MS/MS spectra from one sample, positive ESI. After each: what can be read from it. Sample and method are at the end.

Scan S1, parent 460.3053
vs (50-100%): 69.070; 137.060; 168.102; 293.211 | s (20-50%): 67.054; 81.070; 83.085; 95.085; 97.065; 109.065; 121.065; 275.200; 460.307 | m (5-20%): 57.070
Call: Ion formula probably C27H42NO5+. Elutes at 424 s.
Assigned peaks: m/z 57.070 C4H9+; m/z 67.054 C5H7+; m/z 69.070 C5H9+; m/z 81.070 C6H9+; m/z 83.085 C6H11+; m/z 95.085 C7H11+; m/z 97.065 C6H9O+; m/z 109.065 C7H9O+; m/z 121.065 C8H9O+; m/z 137.060 C8H9O2+; m/z 168.102 C9H14NO2+; m/z 275.200 C18H27O2+; m/z 293.211 C18H29O3+; m/z 460.307 C27H42NO5+ (precursor)

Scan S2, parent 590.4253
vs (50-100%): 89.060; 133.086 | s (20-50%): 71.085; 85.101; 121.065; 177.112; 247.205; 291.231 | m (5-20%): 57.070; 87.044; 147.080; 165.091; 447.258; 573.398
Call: Ion formula C31H60NO9+; adduct and structure open. Elutes at 425 s.
Assigned peaks: m/z 57.070 C4H9+; m/z 71.085 C5H11+; m/z 85.101 C6H13+; m/z 87.044 C4H7O2+; m/z 121.065 C8H9O+; m/z 147.080 C10H11O+; m/z 165.091 C10H13O2+; m/z 247.205 C17H27O+; m/z 291.231 C19H31O2+; m/z 447.258 C22H39O9+; m/z 573.398 C31H57O9+

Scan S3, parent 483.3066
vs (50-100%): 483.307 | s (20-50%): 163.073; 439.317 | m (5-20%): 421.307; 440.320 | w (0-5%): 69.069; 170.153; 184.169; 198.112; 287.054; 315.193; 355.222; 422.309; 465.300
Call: C28H44NaO5+; most likely C28H44O5 as [M+Na]+. No structure assigned. Elutes at 426 s.
Assigned peaks: m/z 69.069 C5H9+; m/z 163.073 C8H12NaO2+; m/z 315.193 C18H28NaO3+; m/z 421.307 C27H42NaO2+; m/z 439.317 C27H44NaO3+; m/z 483.307 C28H44NaO5+ (precursor)

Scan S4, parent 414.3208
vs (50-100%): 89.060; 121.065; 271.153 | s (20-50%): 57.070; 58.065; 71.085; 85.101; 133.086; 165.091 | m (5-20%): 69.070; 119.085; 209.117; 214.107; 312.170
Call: Ion formula C23H44NO5+; adduct and structure open. Elutes at 427 s.
Assigned peaks: m/z 57.070 C4H9+; m/z 69.070 C5H9+; m/z 71.085 C5H11+; m/z 85.101 C6H13+; m/z 119.085 C9H11+; m/z 121.065 C8H9O+; m/z 165.091 C10H13O2+; m/z 209.117 C12H17O3+; m/z 214.107 C10H16NO4+; m/z 271.153 C14H23O5+

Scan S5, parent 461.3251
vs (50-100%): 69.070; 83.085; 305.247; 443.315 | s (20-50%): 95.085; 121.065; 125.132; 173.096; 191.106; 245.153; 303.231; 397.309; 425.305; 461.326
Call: Ion formula C28H45O5+; adduct and structure open. Elutes at 427 s.
Assigned peaks: m/z 69.070 C5H9+; m/z 83.085 C6H11+; m/z 95.085 C7H11+; m/z 121.065 C8H9O+; m/z 125.132 C9H17+; m/z 173.096 C12H13O+; m/z 191.106 C12H15O2+; m/z 245.153 C16H21O2+; m/z 303.231 C20H31O2+; m/z 305.247 C20H33O2+; m/z 397.309 C27H41O2+; m/z 425.305 C28H41O3+; m/z 443.315 C28H43O4+; m/z 461.326 C28H45O5+ (precursor)

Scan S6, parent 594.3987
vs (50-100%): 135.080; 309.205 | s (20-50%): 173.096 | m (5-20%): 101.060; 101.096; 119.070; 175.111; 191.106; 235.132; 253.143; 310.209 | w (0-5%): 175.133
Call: C33H56NO8+; most likely C33H52O8 as [M+NH4]+. No structure assigned. Class: Benzene and substituted derivatives. Elutes at 429 s.
Ranked candidates for C33H52O8 [M+NH4]+: CCCCOCCOCC(O)COc1ccc(C(C)(C)c2ccc(OCC(O)COCCOCCCC)cc2)cc1 (in silico), p=21%; something else, p=79%
Assigned peaks: m/z 101.060 C5H9O2+; m/z 101.096 C6H13O+; m/z 119.070 C5H11O3+; m/z 135.080 C9H11O+; m/z 173.096 C12H13O+; m/z 175.111 C12H15O+; m/z 175.133 C9H19O3+; m/z 191.106 C12H15O2+; m/z 235.132 C14H19O3+; m/z 253.143 C14H21O4+; m/z 309.205 C18H29O4+

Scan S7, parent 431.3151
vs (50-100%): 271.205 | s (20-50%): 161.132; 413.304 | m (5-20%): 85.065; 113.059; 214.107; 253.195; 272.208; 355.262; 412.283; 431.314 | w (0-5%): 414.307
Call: Ion formula C27H43O4+; adduct and structure open. Elutes at 430 s.
Assigned peaks: m/z 85.065 C5H9O+; m/z 113.059 C6H9O2+; m/z 161.132 C12H17+; m/z 253.195 C19H25+; m/z 271.205 C19H27O+; m/z 355.262 C24H35O2+; m/z 413.304 C27H41O3+; m/z 431.314 C27H43O4+ (precursor)

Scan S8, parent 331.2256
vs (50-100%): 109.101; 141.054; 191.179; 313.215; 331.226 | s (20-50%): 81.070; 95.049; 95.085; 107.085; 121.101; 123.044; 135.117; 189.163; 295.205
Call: Ion formula C21H31O3+; adduct and structure open. Class: Prenol lipids. Elutes at 432 s.
Assigned peaks: m/z 81.070 C6H9+; m/z 95.049 C6H7O+; m/z 95.085 C7H11+; m/z 107.085 C8H11+; m/z 109.101 C8H13+; m/z 123.044 C7H7O2+; m/z 135.117 C10H15+; m/z 141.054 C7H9O3+; m/z 189.163 C14H21+; m/z 191.179 C14H23+; m/z 295.205 C21H27O+; m/z 313.215 C21H29O2+; m/z 331.226 C21H31O3+ (precursor)

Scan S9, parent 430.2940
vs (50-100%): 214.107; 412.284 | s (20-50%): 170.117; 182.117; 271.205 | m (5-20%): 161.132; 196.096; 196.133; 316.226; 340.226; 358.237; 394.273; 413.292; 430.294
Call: Level 2: C26H39NO4 | [M+H]+ | CCC(C)c1c(O)c(C(=O)C2C3C(C)CC(C)CC3C=CC2C2(C)OC2C)c(O)n1C. Elutes at 435 s.
Assigned peaks: m/z 161.132 C12H17+; m/z 170.117 C9H16NO2+ (piece *c1c(O)c(C(C)CC)n(C)c1O); m/z 182.117 C10H16NO2+; m/z 196.096 C10H14NO3+ (piece *C(=O)c1c(O)c(C(C)CC)n(C)c1O); m/z 196.133 C11H18NO2+; m/z 214.107 C10H16NO4+; m/z 316.226 C20H30NO2+; m/z 340.226 C22H30NO2+; m/z 358.237 C22H32NO3+ (piece *C1C=CC2CC(C)CC(C)C2C1C(=O)c1c(O)c(C(C)CC)n(C)c1O); m/z 394.273 C26H36NO2+; m/z 412.284 C26H38NO3+; m/z 430.294 C26H40NO4+ (precursor)

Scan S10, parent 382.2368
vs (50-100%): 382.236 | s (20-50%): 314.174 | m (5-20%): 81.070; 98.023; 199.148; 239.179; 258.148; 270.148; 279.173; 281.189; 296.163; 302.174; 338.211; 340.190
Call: Ion formula C24H32NO3+; adduct and structure open. Elutes at 437 s.
Assigned peaks: m/z 81.070 C6H9+; m/z 98.023 C4H4NO2+; m/z 199.148 C15H19+; m/z 239.179 C18H23+; m/z 258.148 C16H20NO2+; m/z 270.148 C17H20NO2+; m/z 279.173 C20H23O+; m/z 281.189 C20H25O+; m/z 296.163 C19H22NO2+; m/z 302.174 C18H24NO3+; m/z 314.174 C19H24NO3+; m/z 338.211 C22H28NO2+; m/z 340.190 C21H26NO3+; m/z 382.236 C24H32NO3+ (precursor)

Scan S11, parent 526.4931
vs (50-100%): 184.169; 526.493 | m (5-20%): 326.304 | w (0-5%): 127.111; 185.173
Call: C31H64N3O3+; most likely C31H63N3O3 as [M+H]+. No structure assigned. Elutes at 438 s.
Ranked candidates for C31H63N3O3 [M+H]+: CCCCCCCC(=O)NCCCNCCCCNC(=O)CCCCCCCCCCCCCCCO (in silico), p=6%; CCCCCCCCCCCCCC(O)CC(=O)NCCCCNCCCNC(=O)CCCCCCC (in silico), p=4%; something else, p=90%
Assigned peaks: m/z 127.111 C8H15O+; m/z 184.169 C11H22NO+; m/z 326.304 C20H40NO2+; m/z 526.493 C31H64N3O3+ (precursor)

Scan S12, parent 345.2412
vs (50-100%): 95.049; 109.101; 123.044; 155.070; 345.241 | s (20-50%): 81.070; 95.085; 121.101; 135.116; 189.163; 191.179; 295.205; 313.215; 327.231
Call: Ion formula C22H33O3+; adduct and structure open. Class: Prenol lipids. Elutes at 440 s.
Assigned peaks: m/z 81.070 C6H9+; m/z 95.049 C6H7O+; m/z 95.085 C7H11+; m/z 109.101 C8H13+; m/z 123.044 C7H7O2+; m/z 135.116 C10H15+; m/z 155.070 C8H11O3+; m/z 189.163 C14H21+; m/z 191.179 C14H23+; m/z 295.205 C21H27O+; m/z 313.215 C21H29O2+; m/z 327.231 C22H31O2+; m/z 345.241 C22H33O3+ (precursor)

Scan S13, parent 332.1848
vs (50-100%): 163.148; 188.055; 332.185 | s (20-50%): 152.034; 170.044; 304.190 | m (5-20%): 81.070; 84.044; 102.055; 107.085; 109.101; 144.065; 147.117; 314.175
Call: Ion formula C19H26NO4+; adduct and structure open. Elutes at 441 s.
Assigned peaks: m/z 81.070 C6H9+; m/z 84.044 C4H6NO+; m/z 102.055 C4H8NO2+; m/z 107.085 C8H11+; m/z 109.101 C8H13+; m/z 144.065 C6H10NO3+; m/z 147.117 C11H15+; m/z 152.034 C7H6NO3+; m/z 163.148 C12H19+; m/z 170.044 C7H8NO4+; m/z 304.190 C18H26NO3+; m/z 314.175 C19H24NO3+; m/z 332.185 C19H26NO4+ (precursor)

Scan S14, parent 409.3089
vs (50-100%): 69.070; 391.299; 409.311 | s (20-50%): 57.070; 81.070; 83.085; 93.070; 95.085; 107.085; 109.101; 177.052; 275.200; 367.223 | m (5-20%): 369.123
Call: Ion formula C28H41O2+; adduct and structure open. Elutes at 441 s.
Assigned peaks: m/z 57.070 C4H9+; m/z 69.070 C5H9+; m/z 81.070 C6H9+; m/z 83.085 C6H11+; m/z 93.070 C7H9+; m/z 95.085 C7H11+; m/z 107.085 C8H11+; m/z 109.101 C8H13+; m/z 275.200 C18H27O2+; m/z 391.299 C28H39O+; m/z 409.311 C28H41O2+ (precursor)

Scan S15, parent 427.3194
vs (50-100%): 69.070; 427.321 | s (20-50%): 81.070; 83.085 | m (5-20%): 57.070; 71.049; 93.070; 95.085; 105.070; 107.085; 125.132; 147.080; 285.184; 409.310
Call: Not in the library, but it fragments like Ergosterol peroxide (CC(C)C(C)C=CC(C)C1CCC2C1(C)CCC1C23C=CC2(CC(O)CCC12C)OO3) offset by -2.0157 = -H2. Ion C28H43O3+, neutral C28H42O3. Treat the relationship as a lead only. Elutes at 442 s.
Assigned peaks: m/z 57.070 C4H9+; m/z 69.070 C5H9+; m/z 81.070 C6H9+; m/z 83.085 C6H11+; m/z 93.070 C7H9+; m/z 95.085 C7H11+; m/z 105.070 C8H9+; m/z 107.085 C8H11+; m/z 147.080 C10H11O+; m/z 409.310 C28H41O2+; m/z 427.321 C28H43O3+ (precursor)

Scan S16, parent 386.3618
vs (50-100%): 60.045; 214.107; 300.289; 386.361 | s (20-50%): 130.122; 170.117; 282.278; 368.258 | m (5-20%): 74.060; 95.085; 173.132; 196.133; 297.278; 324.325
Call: Ion formula C23H48NO3+; adduct and structure open. Elutes at 444 s.
Assigned peaks: m/z 60.045 C2H6NO+; m/z 74.060 C3H8NO+; m/z 95.085 C7H11+; m/z 130.122 C7H16NO+; m/z 170.117 C9H16NO2+; m/z 173.132 C13H17+; m/z 282.278 C18H36NO+; m/z 297.278 C19H37O2+; m/z 300.289 C18H38NO2+; m/z 324.325 C21H42NO+; m/z 386.361 C23H48NO3+ (precursor)

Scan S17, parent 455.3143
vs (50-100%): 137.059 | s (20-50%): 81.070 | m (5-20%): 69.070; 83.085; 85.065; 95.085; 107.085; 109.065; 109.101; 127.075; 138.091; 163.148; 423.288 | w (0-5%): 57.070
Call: Ion formula C29H43O4+; adduct and structure open. Elutes at 444 s.
Assigned peaks: m/z 57.070 C4H9+; m/z 69.070 C5H9+; m/z 81.070 C6H9+; m/z 83.085 C6H11+; m/z 85.065 C5H9O+; m/z 95.085 C7H11+; m/z 107.085 C8H11+; m/z 109.065 C7H9O+; m/z 109.101 C8H13+; m/z 127.075 C7H11O2+; m/z 137.059 C8H9O2+; m/z 163.148 C12H19+; m/z 423.288 C28H39O3+

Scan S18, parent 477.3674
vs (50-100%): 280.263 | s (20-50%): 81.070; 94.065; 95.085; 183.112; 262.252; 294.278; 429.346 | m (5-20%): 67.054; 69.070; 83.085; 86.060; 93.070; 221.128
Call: Ion formula probably C28H49N2O4+. Elutes at 444 s.
Assigned peaks: m/z 67.054 C5H7+; m/z 69.070 C5H9+; m/z 81.070 C6H9+; m/z 83.085 C6H11+; m/z 86.060 C4H8NO+; m/z 93.070 C7H9+; m/z 94.065 C6H8N+; m/z 95.085 C7H11+; m/z 183.112 C9H15N2O2+; m/z 221.128 C12H17N2O2+; m/z 262.252 C18H32N+; m/z 280.263 C18H34NO+; m/z 294.278 C19H36NO+; m/z 429.346 C27H45N2O2+

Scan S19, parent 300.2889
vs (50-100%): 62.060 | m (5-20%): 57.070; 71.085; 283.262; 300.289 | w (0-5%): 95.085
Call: Palmitoylethanolamide, C18H37NO2, [M+H]+, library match (level 2). SMILES CCCCCCCCCCCCCCCC(=O)NCCO Chain, branch and double-bond positions are not determined. Compound class: Organic acids and derivatives > Carboximidic acids and derivatives. Possibly an in-source product of S16. Elutes at 445 s.
Assigned peaks: m/z 57.070 C4H9+; m/z 62.060 C2H8NO+; m/z 71.085 C5H11+; m/z 95.085 C7H11+; m/z 283.262 C18H35O2+; m/z 300.289 C18H38NO2+ (precursor)

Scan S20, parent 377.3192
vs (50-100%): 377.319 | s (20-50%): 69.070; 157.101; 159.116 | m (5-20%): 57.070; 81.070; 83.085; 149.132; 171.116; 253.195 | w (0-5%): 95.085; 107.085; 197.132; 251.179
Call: Ion formula C28H41+; adduct and structure open. Elutes at 445 s.
Ranked candidates for C28H44O2 [M+H-2H2O]+: CC1=C(C=CC2=CCCC3(C)C2CCC3C(C)C=CC(C)C(C)C)CC(O)CC1O, p=6%; CC(C)C(C)C=CC(C)C1CCC2C3=C(CCC21C)C1(C)CCC(O)CC1(O)C=C3 (in silico), p=5%; something else, p=89%
Assigned peaks: m/z 57.070 C4H9+; m/z 69.070 C5H9+; m/z 81.070 C6H9+; m/z 83.085 C6H11+; m/z 95.085 C7H11+; m/z 107.085 C8H11+; m/z 149.132 C11H17+; m/z 157.101 C12H13+; m/z 159.116 C12H15+; m/z 171.116 C13H15+; m/z 197.132 C15H17+; m/z 251.179 C19H23+; m/z 253.195 C19H25+; m/z 377.319 C28H41+ (precursor)

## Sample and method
Species: Alternaria
Instrument: Q Exactive
Run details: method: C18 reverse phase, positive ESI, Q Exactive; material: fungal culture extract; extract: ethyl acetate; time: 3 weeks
Dataset: Chemical and Genetic Fungal Diversity
Tags: LCMS, ALTERNARIA
